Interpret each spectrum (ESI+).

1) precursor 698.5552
- dominant: 575.504 [C37H67O4+ (loss of C3H9NO4)]
- major: 262.250 576.507
- minor: 137.133 [C10H17+] 183.042 239.238 263.236 [C18H31O+] 280.266 313.274 [C19H37O3+] 337.273 [C21H37O3+] 573.485 [C37H65O4+ (loss of C3H11NO4)] 574.490 577.514 [C37H69O4+ (loss of C3H7NO4)] 597.484 [C39H65O4+ (loss of CH11NO4)] 599.504 [C39H67O4+ (loss of CH9NO4)]
- trace: 81.070 [C6H9+] 161.134 518.493 [C34H64NO2+ (loss of C6H12O6)]
Interpretation: Ion formula C40H76NO8+; adduct and structure open. Elutes at 10.2 min.

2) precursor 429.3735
- dominant: 165.090 [C10H13O2+]
- major: 205.121 [C13H17O2+]
- minor: 147.044 [C9H7O2+] 149.095 [C10H13O+] 163.111 [C11H15O+] 164.083 166.096 175.113 177.091 [C11H13O2+] 191.105 [C12H15O2+] 203.051 219.136 [C14H19O2+] 429.369 [precursor]
- trace: 135.080 [C9H11O+] 137.097 177.128 [C12H17O+] 233.153 [C15H21O2+ (loss of C14H28)]
Interpretation: Ion formula C29H49O2+; adduct and structure open. Elutes at 10.6 min.

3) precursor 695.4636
- dominant: 148.997 [C2H7NaO4P+] 695.459 [precursor]
- major: 547.473 [C35H63O4+ (loss of C2H6NaO4P)] 569.456 692.435
- minor: 237.218 [C14H30NaO+] 441.235 548.474 549.481 570.456 571.467 [C35H64NaO4+ (loss of C2H5O4P)] 693.446
Interpretation: [M+Na]+ of C37H69O8P: CCCCCCC=CCCCCCCCC(=O)OCC(COP(=O)(O)OCC)OC(=O)CCCCCCCC=CCCCCCC, or an isomer much like it. Elutes at 12.7 min.
Candidates for C37H69O8P [M+Na]+, with the chance of each: CCCCCCC=CCCCCCCCC(=O)OCC(COP(=O)(O)OCC)OC(=O)CCCCCCCC=CCCCCCC, p=0.16 | CCCCC=CCCCCCCCC(=O)OCC(COP(=O)(O)OCC)OC(=O)CCCCCCCC=CCCCCCCCC, p=0.08 | CCCCCC=CCCCCCCCC(=O)OCC(COP(=O)(O)OCC)OC(=O)CCCCCCCC=CCCCCCCC, p=0.07 | CCCCCCC=CCC=CCCCCCCCC(=O)OC(COC(=O)CCCCCCCCCCCC)COP(=O)(O)OCC, p=0.05 | not listed, p=0.64

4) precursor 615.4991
- dominant: 615.498 [precursor]
- major: 261.220 [C18H29O+] 335.258 [C21H35O3+] 337.275 [C21H37O3+] 597.490
- minor: 81.069 [C6H9+] 95.086 [C7H11+] 109.101 [C8H13+] 121.101 [C9H13+] 133.101 [C10H13+] 135.115 [C10H15+] 147.117 [C11H15+] 149.133 159.116 [C12H15+] 161.132 [C12H17+] 339.286 [C21H39O3+] 541.463 [C36H61O3+ (loss of C3H6O2)] 598.490 [C39H66O4+•]
Interpretation: Best ion formula, uncertain: C39H67O5+. Elutes at 10.5 min.

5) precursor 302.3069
- dominant: 302.305 [precursor]
- minor: 102.093 284.294 [C18H38NO+ (loss of H2O)]
- trace: 106.086
Interpretation: Ion formula C18H40NO2+; adduct and structure open. Elutes at 6.4 min.

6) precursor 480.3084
- dominant: 337.274 [C21H37O3+ (loss of C2H10NO4P)]
- major: 183.042 338.278
- minor: 98.983 [H4O4P+] 109.100 [C8H13+] 127.014 [C2H8O4P+] 135.116 [C10H15+] 148.996 155.010 [C3H8O5P+] 201.054 [C12H9O3+]
- trace: 81.070 [C6H9+] 163.147 [C12H19+] 377.267 [C23H37O4+ (loss of H10NO3P)]
Interpretation: Likely formula C23H43O7P ([M+NH4]+, ion C23H47NO7P+). Likely class: Glycerophospholipids. Elutes at 7.5 min.
Candidates for C23H43O7P [M+NH4]+, with the chance of each: CCCCCC=CCC=CCCCCCCCC(=O)OCC(O)COP(=O)(O)OCC, p=0.45 | CCCCCC=CCC=CCCCCCCCC(=O)OCC(O)COP(=O)(OC)OC (in silico), p=0.06 | not listed, p=0.49

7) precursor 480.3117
- dominant: 337.272 [C21H37O3+ (loss of C2H10NO4P)]
- major: 338.278
- minor: 98.984 [H4O4P+] 127.014 [C2H8O4P+] 148.996 155.011 183.042
- trace: 95.086 [C7H11+] 121.099 123.116 [C9H15+]
Interpretation: Likely formula C23H43O7P ([M+NH4]+, ion C23H47NO7P+). Elutes at 7.5 min.
Candidates for C23H43O7P [M+NH4]+, with the chance of each: CCCCCC=CCC=CCCCCCCCC(=O)OCC(O)COP(=O)(O)OCC, p=0.45 | CCCCCC=CCC=CCCCCCCCC(=O)OCC(O)COP(=O)(OC)OC (in silico), p=0.06 | not listed, p=0.49

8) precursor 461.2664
- dominant: 335.258 [C21H35O3+ (loss of C2H7O4P)]
- major: 336.261
- minor: 95.085 [C7H11+] 98.983 [H4O4P+] 127.016 [C2H8O4P+] 135.117 [C10H15+] 155.010 [C3H8O5P+] 183.041 [C5H12O5P+] 201.051 [C5H14O6P+] 261.221 [C18H29O+]
- trace: 109.100 [C8H13+] 121.101 [C9H13+]
Interpretation: Likely formula C23H41O7P ([M+H]+, ion C23H42O7P+). Likely class: Glycerophospholipids. Elutes at 7.0 min.
Candidates for C23H41O7P [M+H]+, with the chance of each: CCC=CCC=CCC=CCCCCCCCC(=O)OCC(O)COP(=O)(O)OCC, p=0.44 | CCC=CCC=CCC=CCCCCCCCC(=O)OC(CO)COP(=O)(O)OCC (in silico), p=0.04 | not listed, p=0.52

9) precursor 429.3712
- dominant: 165.090 [C10H13O2+]
- minor: 149.095 [C10H13O+] 163.111 [C11H15O+] 166.092 175.110 [C12H15O+] 177.091 [C11H13O2+] 191.105 [C12H15O2+] 203.051 205.121 [C13H17O2+] 219.137 [C14H19O2+] 275.193 289.218 303.236 429.372 [precursor]
- trace: 147.047 164.084 179.106 [C11H15O2+] 233.151 [C15H21O2+ (loss of C14H28)]
Interpretation: Ion formula C29H49O2+; adduct and structure open. Elutes at 10.6 min.
Candidates for C29H48O2 [M+H]+, with the chance of each: Cc1c(C)c2c(c(C)c1O)CCC(C)(C=CCC(C)CCCC(C)CCCC(C)C)O2, p=0.26 | not listed, p=0.74

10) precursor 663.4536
- dominant: 495.266 [C30H40O4P+ (loss of C12H24)] 551.328 [C34H48O4P+ (loss of C8H16)]
- major: 496.272 552.330 [C34H49O4P+•] 607.391 [C38H56O4P+ (loss of C4H8)]
- minor: 383.142 [C22H24O4P+] 439.199 [C26H32O4P+] 440.210 553.331 608.386 663.461
Interpretation: Putatively Tris(2,4-di-tert-butylphenyl)phosphate (C42H63O4P, [M+H]+): CC(C)(C)c1ccc(OP(=O)(Oc2ccc(C(C)(C)C)cc2C(C)(C)C)Oc2ccc(C(C)(C)C)cc2C(C)(C)C)c(C(C)(C)C)c1. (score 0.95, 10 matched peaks). Elutes at 11.8 min.

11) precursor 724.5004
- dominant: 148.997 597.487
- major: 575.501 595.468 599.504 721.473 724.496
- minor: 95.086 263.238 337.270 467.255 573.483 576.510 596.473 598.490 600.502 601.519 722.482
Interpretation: Not annotated. Elutes at 10.5 min.

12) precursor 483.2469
- dominant: 148.997 [C2H7NaO4P+]
- major: 335.257 483.244 [precursor]
- minor: 95.083 109.101 [C8H13+] 336.264 337.262 340.287 375.249 [C21H36NaO4+ (loss of C2H5O3P)]
- trace: 123.118 135.118 [C10H15+] 357.240
Interpretation: Likely formula C23H41O7P ([M+Na]+, ion C23H41NaO7P+). Elutes at 7.0 min.
Candidates for C23H41O7P [M+Na]+, with the chance of each: CCC=CCC=CCC=CCCCCCCCC(=O)OCC(O)COP(=O)(O)OCC, p=0.43 | CCC=CCC=CCC=CCCCCCCCC(=O)OC(CO)COP(=O)(O)OCC (in silico), p=0.03 | not listed, p=0.54

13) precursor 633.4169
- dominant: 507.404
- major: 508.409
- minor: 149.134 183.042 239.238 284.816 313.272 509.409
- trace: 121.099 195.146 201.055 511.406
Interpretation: Not annotated. Elutes at 10.0 min.

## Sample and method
Source given for the study: food metagenome
Instrument: maXis
Study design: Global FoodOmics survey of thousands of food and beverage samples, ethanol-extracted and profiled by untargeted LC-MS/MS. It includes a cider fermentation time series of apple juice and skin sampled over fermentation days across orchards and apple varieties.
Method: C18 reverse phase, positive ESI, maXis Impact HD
Extract: ethanol-water
Material: food
Project: GFOP - Food - Plate1-26;28
Accession: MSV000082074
